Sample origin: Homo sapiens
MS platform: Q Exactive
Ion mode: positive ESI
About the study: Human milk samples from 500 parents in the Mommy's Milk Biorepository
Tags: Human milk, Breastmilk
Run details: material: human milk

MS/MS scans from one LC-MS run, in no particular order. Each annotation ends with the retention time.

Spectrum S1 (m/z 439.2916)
70.0655 100 C4H8N+
86.0966 94 C5H12N+
90.9768 19
98.0599 9 C5H8NO+
116.0707 75 C5H10NO2+
158.9638 7
183.1494 72 C10H19N2O+
184.1528 8
211.1441 84 C11H19N2O2+
212.1478 10
229.1550 16 C11H21N2O3+
269.8481 7
324.2281 27 C17H30N3O3+
344.2609 7
383.7520 7
-> Likely formula C22H38N4O5 ([M+H]+, ion C22H39N4O5+). Likely class: Polypeptides. Confidence 0.95. Retention 2.7 min.
Chance of each structure for C22H38N4O5 [M+H]+: 0.07 CC(C)CC(N)C(=O)N1CCCC1C(=O)NC(CC(C)C)C(=O)N1CCCC1C(=O)O (in silico) | 0.04 CCC(C)C(N)C(=O)N1CCCC1C(=O)NC(CC(C)C)C(=O)N1CCCC1C(=O)O (in silico) | 0.03 CCC(C)C(NC(=O)C1CCCN1C(=O)C(N)CC(C)C)C(=O)N1CCCC1C(=O)O (in silico) | 0.86 other

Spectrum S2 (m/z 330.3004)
60.0449 5 C2H6NO+
67.0546 3
74.0603 100 C3H8NO+
80.9480 4
81.0701 5 C6H9+
149.0598 42
295.2264 4
330.3008 11 C19H40NO3+ precursor
-> Ion formula C19H40NO3+; adduct and structure open. Confidence 1.00. Retention 4.8 min.

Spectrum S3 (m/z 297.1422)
51.0560 2
63.9061 2
81.0702 4 C6H9+
95.0858 3 C7H11+
99.0807 2 C6H11O+
123.0529 10 C4H8N2NaO+
151.0479 19 C5H8N2NaO2+
152.0318 16 C5H7NNaO3+
169.0583 16 C5H10N2NaO3+
194.0425 4 C7H9NNaO4+
195.0376 4 C6H8N2NaO4+
211.0688 4 C7H12N2NaO4+
223.0717 3
279.1320 16 C12H20N2NaO4+
280.1157 14 C12H19NNaO5+
297.1423 100 C12H22N2NaO5+ precursor
-> Likely formula C12H22N2O5 ([M+Na]+, ion C12H22N2NaO5+). Likely class: Carboxylic acids and derivatives. Confidence 0.97. Retention 1.3 min.
Chance of each structure for C12H22N2O5 [M+Na]+: 0.30 N(2)-(3-hydroxy-3-methylhexanoyl)-glutamine, CCCC(C)(O)CC(=O)NC(CCC(N)=O)C(=O)O | 0.05 5-amino-2-(3-hydroxyheptanoylamino)-5-oxopentanoic acid, CCCCC(O)CC(=O)NC(CCC(N)=O)C(=O)O (in silico) | 0.65 other

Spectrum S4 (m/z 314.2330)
60.0813 13 C3H10N+
64.9779 7
74.0967 12 C4H12N+
83.0857 6 C6H11+
85.0286 100 C4H5O2+
95.0854 6 C7H11+
97.0652 5 C6H9O+
104.0174 5
111.0439 5 C6H7O2+
135.1169 9 C10H15+
255.1595 14 C14H23O4+
269.1292 8
279.2307 6
297.1234 8
314.2329 53 C17H32NO4+ precursor
-> Level 3: CAR 10:1 | C17H31NO4 | [M+H]+. Double-bond position and branching are not determined. Retention 3.6 min.

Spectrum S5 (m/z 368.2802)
60.0813 13 C3H10N+
65.9445 3
67.0546 4 C5H7+
68.0465 3
74.0966 4 C4H12N+
74.9229 3
81.0702 6 C6H9+
83.0704 3
85.0286 100 C4H5O2+
86.0319 5
95.0858 4 C7H11+
96.9219 4
109.1015 5 C8H13+
111.9544 4
119.0861 4
119.8632 3
297.2971 4
300.7846 4
368.2799 34 C21H38NO4+ precursor
-> Ion formula C21H38NO4+; adduct and structure open. Likely class: Fatty Acyls. Confidence 1.00. Retention 4.3 min.

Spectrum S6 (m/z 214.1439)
69.0702 8 C5H9+
80.0497 42 C5H6N+
81.0337 27 C5H5O+
83.0857 7 C6H11+
86.0965 11 C5H12N+
88.0758 9 C4H10NO+
95.0856 11 C7H11+
97.0648 14 C6H9O+
97.1013 7 C7H13+
100.1122 9 C6H14N+
107.0855 6 C8H11+
109.1012 12 C8H13+
119.0858 6 C9H11+
121.1012 11 C9H13+
123.0806 7 C8H11O+
126.1278 38 C8H16N+
133.1012 10 C10H13+
137.0713 6
137.0962 15 C9H13O+
150.1279 6 C10H16N+
154.1227 6 C9H16NO+
168.1384 93 C10H18NO+
169.1417 12
169.1701 8
172.1332 37 C9H18NO2+
188.0700 6
195.1379 6
214.1438 100 C11H20NO3+ precursor
-> Likely formula C11H19NO3 ([M+H]+, ion C11H20NO3+). Likely class: Carboxylic acids and derivatives. Confidence 0.87. Retention 3.4 min.
Chance of each structure for C11H19NO3 [M+H]+: 0.13 2-(hex-2-enoylamino)-3-methylbutanoic acid, CCCC=CC(=O)NC(C(=O)O)C(C)C (in silico) | 0.11 4-methyl-2-[[(Z)-4-oxopent-2-en-2-yl]amino]pentanoic acid, CC(=O)C=C(C)NC(CC(C)C)C(=O)O | 0.76 other

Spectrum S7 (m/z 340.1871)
58.0655 3
67.0713 3
70.0655 15 C4H8N+
84.0445 4
86.0965 7 C5H12N+
116.0707 100 C5H10NO2+
129.0659 4
197.1282 17 C10H17N2O2+
206.8412 4
273.7876 3
-> Likely formula C16H25N3O5 ([M+H]+, ion C16H26N3O5+). Confidence 0.93. Retention 2.0 min.
Chance of each structure for C16H25N3O5 [M+H]+: 0.57 CCC(C)C(NC(=O)C1CCC(=O)N1)C(=O)N1CCCC1C(=O)O | 0.11 CC(C)CC(NC(=O)C1CCC(=O)N1)C(=O)N1CCCC1C(=O)O | 0.32 other

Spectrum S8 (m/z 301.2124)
74.0968 4
81.0701 16 C6H9+
83.0606 12 C4H7N2+
84.0446 18 C4H6NO+
95.0856 18 C7H11+
101.0711 9 C4H9N2O+
106.0652 11 C7H8N+
107.0492 7 C7H7O+
129.0659 51 C5H9N2O2+
130.0500 100 C5H8NO3+
131.0535 6
132.0445 6 C8H6NO+
134.0601 90 C8H8NO+
135.0637 4
137.1325 15 C10H17+
144.1018 4
147.0765 49 C5H11N2O3+
148.0798 3
164.0707 21 C9H10NO2+
172.1697 11 C10H22NO+
285.1237 16
-> Likely formula C15H28N2O4 ([M+H]+, ion C15H29N2O4+). Likely class: Carboxylic acids and derivatives. Confidence 0.99. Retention 3.7 min.
Chance of each structure for C15H28N2O4 [M+H]+: 0.08 Gln-C10:0, CCCCCCCCCC(=O)NC(CCC(N)=O)C(=O)O | 0.92 other

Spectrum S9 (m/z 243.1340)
84.0446 69 C4H6NO+
85.0479 3
86.0966 100 C5H12N+
87.0999 6
129.0659 15 C5H9N2O2+
130.0499 4
132.1020 68 C6H14NO2+
133.1054 4
141.0659 6
197.1285 62 C10H17N2O2+
198.1319 9
243.1341 12 C11H19N2O4+ precursor
-> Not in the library, but it fragments like Pyroglutamylvaline (CC(C)C(NC(=O)C1CCC(=O)N1)C(=O)O) offset by +14.0157 = +CH2. Ion C11H19N2O4+, neutral C11H18N2O4. Reads as one more CH2 (methylated form or homolog). The link is tentative. Retention 1.4 min.

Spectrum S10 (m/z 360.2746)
60.0812 11 C3H10N+
74.0966 4 C4H12N+
85.0286 100 C4H5O2+
86.0320 5
91.0390 4
99.0441 4
103.0389 5 C4H7O3+
145.0496 20 C6H9O4+
163.0600 8 C6H11O5+
305.0656 3
360.2745 57 C19H38NO5+ precursor
-> Level 3: CAR 12:0;O | C19H37NO5 | [M+H]+. The places of the oxygens and of any double bond are not determined. Retention 3.8 min.

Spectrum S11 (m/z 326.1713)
70.0655 23 C4H8N+
72.0811 7 C4H10N+
84.0445 4
116.0707 100 C5H10NO2+
117.0740 4
183.1129 22 C9H15N2O2+
213.1233 9 C10H17N2O3+
-> Ion formula C15H24N3O5+; adduct and structure open. Confidence 0.97. Retention 1.4 min.
Chance of each structure: 0.10 Glu-Val-Pro, CC(C)C(NC(=O)C(N)CCC(=O)O)C(=O)N1CCCC1C(=O)O as [M+H-H2O]+ | 0.07 CC(C)C(NC(=O)C1CCC(=O)N1)C(=O)N1CCCC1C(=O)O as [M+H]+ (in silico) | 0.83 other

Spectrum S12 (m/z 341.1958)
57.0705 7 C4H9+
64.9808 5
71.0494 11 C4H7O+
75.0053 6
80.9482 13
81.9825 6
83.0494 10 C5H7O+
90.9767 35
107.0491 46 C7H7O+
119.0701 7 C5H11O3+
145.0497 8 C6H9O4+
149.0600 43 C9H9O2+
150.0634 11
163.1120 24 C11H15O+
173.1088 7
189.8056 9
267.1230 100 C14H19O5+
268.1265 18
290.2775 8
323.1853 12 C18H27O5+
-> Likely formula C18H28O6 ([M+H]+, ion C18H29O6+). Confidence 0.94. Retention 4.4 min.
Chance of each structure for C18H28O6 [M+H]+: 0.21 CC(C)(C)c1cc(CCC(=O)OCC(CO)(CO)CO)ccc1O (in silico) | 0.79 other

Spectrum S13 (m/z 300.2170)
57.0705 4 C4H9+
71.0859 4 C5H11+
100.0758 9 C5H10NO+
128.0707 100 C6H10NO2+
129.0741 7
142.0864 27 C7H12NO2+
188.0919 41 C8H14NO4+
189.0954 4
254.2117 10 C15H28NO2+
300.2173 38 C16H30NO4+ precursor
-> Likely formula C16H29NO4 ([M+H]+, ion C16H30NO4+). Likely class: Carboxylic acids and derivatives. Confidence 0.99. Retention 3.5 min.
Chance of each structure for C16H29NO4 [M+H]+: 0.22 4-(2-ethylhexoxy)-4-oxo-2-pyrrolidin-1-ylbutanoic acid, CCCCC(CC)COC(=O)CC(C(=O)O)N1CCCC1 | 0.08 CCCCC(CC)COC(=O)CCN1CCCC1C(=O)O (in silico) | 0.70 other

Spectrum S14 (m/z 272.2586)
55.0548 4 C4H7+
56.0500 9 C3H6N+
57.0704 5 C4H9+
67.0546 7 C5H7+
69.0703 6 C5H9+
79.0544 4 C6H7+
81.0701 7 C6H9+
83.0857 7 C6H11+
93.0700 4 C7H9+
95.0856 7 C7H11+
97.1013 3 C7H13+
109.1012 4 C8H13+
121.1012 3 C9H13+
224.2374 17 C15H30N+
236.2375 9 C16H30N+
254.2480 100 C16H32NO+
255.2514 20
-> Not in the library, but it fragments like SPB 17:1;O2 offset by -14.0157 = -CH2. Formula C16H33NO2, [M+H]+. Probably one CH2 fewer (demethylated form or lower homolog); the site is not known. The link is tentative. Retention 4.2 min.

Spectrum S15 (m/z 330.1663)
57.0704 4
60.0449 26 C2H6NO+
69.0703 4 C5H9+
84.0446 16 C4H6NO+
86.0966 36 C5H12N+
88.0394 6 C3H6NO2+
106.0499 100 C3H8NO3+
107.0532 4
129.0659 20 C5H9N2O2+
197.1285 56 C10H17N2O2+
198.1319 10
225.1234 6 C11H17N2O3+
313.2737 3
-> Ion formula C14H24N3O6+; adduct and structure open. Likely class: Carboxylic acids and derivatives. Confidence 1.00. Retention 1.0 min.
Chance of each structure: 0.12 Glu-Leu-Ser, CC(C)CC(NC(=O)C(N)CCC(=O)O)C(=O)NC(CO)C(=O)O as [M+H-H2O]+ | 0.07 CC(C)CC(NC(=O)C1CCC(=O)N1)C(=O)NC(CO)C(=O)O as [M+H]+ (in silico) | 0.04 Glu-Ile-Ser, CCC(C)C(NC(=O)C(N)CCC(=O)O)C(=O)NC(CO)C(=O)O as [M+H-H2O]+ | 0.77 other

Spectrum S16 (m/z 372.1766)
70.0655 9 C4H8N+
84.0445 66 C4H6NO+
86.0966 100 C5H12N+
89.0598 15 C4H9O2+
97.9828 3
102.0550 22 C4H8NO2+
116.0707 46 C5H10NO2+
117.0740 6
129.0659 11 C5H9N2O2+
130.0500 19 C5H8NO3+
132.1020 89 C6H14NO2+
133.0860 10 C6H13O3+
133.1054 4
148.0604 35 C5H10NO4+
161.1069 3
167.0816 7 C8H11N2O2+
177.1117 4
179.1604 3
183.1127 4 C9H15N2O2+
195.0764 10 C9H11N2O3+
197.1285 28 C10H17N2O2+
213.0871 12 C9H13N2O4+
225.1237 4 C11H17N2O3+
241.0819 12 C10H13N2O5+
243.1334 4 C11H19N2O4+
265.7009 3
265.7191 3
337.0527 4
-> Ion formula C16H26N3O7+; adduct and structure open. Likely class: Carboxylic acids and derivatives. Confidence 1.00. Retention 1.4 min.
Chance of each structure for C16H27N3O8 [M+H-H2O]+: 0.10 Glu-Glu-Leu, CC(C)CC(NC(=O)C(CCC(=O)O)NC(=O)C(N)CCC(=O)O)C(=O)O | 0.04 Glu-Glu-Ile, CCC(C)C(NC(=O)C(CCC(=O)O)NC(=O)C(N)CCC(=O)O)C(=O)O | 0.86 other

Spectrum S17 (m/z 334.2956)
57.0704 7 C4H9+
60.0449 100 C2H6NO+
73.0652 7 C4H9O+
74.0967 7 C4H12N+
81.0699 9 C6H9+
83.0857 11 C6H11+
90.9572 7
90.9768 12
143.0633 8
151.0966 13 C6H15O4+
165.0741 8
214.1572 7
237.2011 7
237.9058 7
250.2522 8 C17H32N+
298.2748 11 C18H36NO2+
316.2845 29 C18H38NO3+
334.2957 44 C18H40NO4+ precursor
-> Ion formula C18H40NO4+; adduct and structure open. Confidence 0.97. Retention 4.3 min.

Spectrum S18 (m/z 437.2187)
53.9831 4
91.8704 5
114.0716 5
237.1025 30 C15H13N2O+
238.1055 8
269.1287 100 C16H17N2O2+
270.1320 22
348.7202 6
427.0484 5
-> Ion formula C24H29N4O4+; adduct and structure open. Confidence 0.98. Retention 3.9 min.

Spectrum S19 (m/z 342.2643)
60.0813 8 C3H10N+
85.0286 72 C4H5O2+
181.1588 4 C12H21O+
199.1691 4 C12H23O2+
240.2323 100 C15H30NO+
241.2357 8
283.1906 10 C16H27O4+
342.2641 29 C19H36NO4+ precursor
-> CAR 12:1, C19H35NO4, [M+H]+; acylcarnitine by its class-specific fragments. Double-bond position and branching are not determined. Retention 4.1 min.

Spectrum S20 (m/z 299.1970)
61.8936 4
63.8866 3
67.0547 6 C5H7+
69.0702 18 C5H9+
74.0177 4
74.0967 9 C4H12N+
80.8806 4
83.0857 9 C6H11+
84.0446 19 C4H6NO+
89.0599 10
95.0856 6 C7H11+
101.0711 13 C4H9N2O+
102.0547 5 C4H8NO2+
123.0440 5 C7H7O2+
123.0805 6 C8H11O+
124.0183 4
125.1326 5 C9H17+
128.0707 5 C6H10NO2+
129.0617 4
129.0656 19 C5H9N2O2+
130.0500 100 C5H8NO3+
147.0766 42 C5H11N2O3+
153.1276 26 C10H17O+
159.0684 4
170.1539 6 C10H20NO+
278.1775 4
282.1701 7 C15H24NO4+
299.1962 12 C15H27N2O4+ precursor
-> Ion formula C15H27N2O4+; adduct and structure open. Likely class: Carboxylic acids and derivatives. Confidence 1.00. Retention 3.5 min.

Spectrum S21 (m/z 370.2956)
60.0813 12 C3H10N+
85.0286 100 C4H5O2+
86.0319 4
268.2638 12 C17H34NO+
311.2220 6 C18H31O4+
370.2956 43 C21H40NO4+ precursor
-> Lipid: CAR 14:1 (C21H39NO4, [M+H]+). Double-bond position and branching are not determined. Retention 4.6 min.
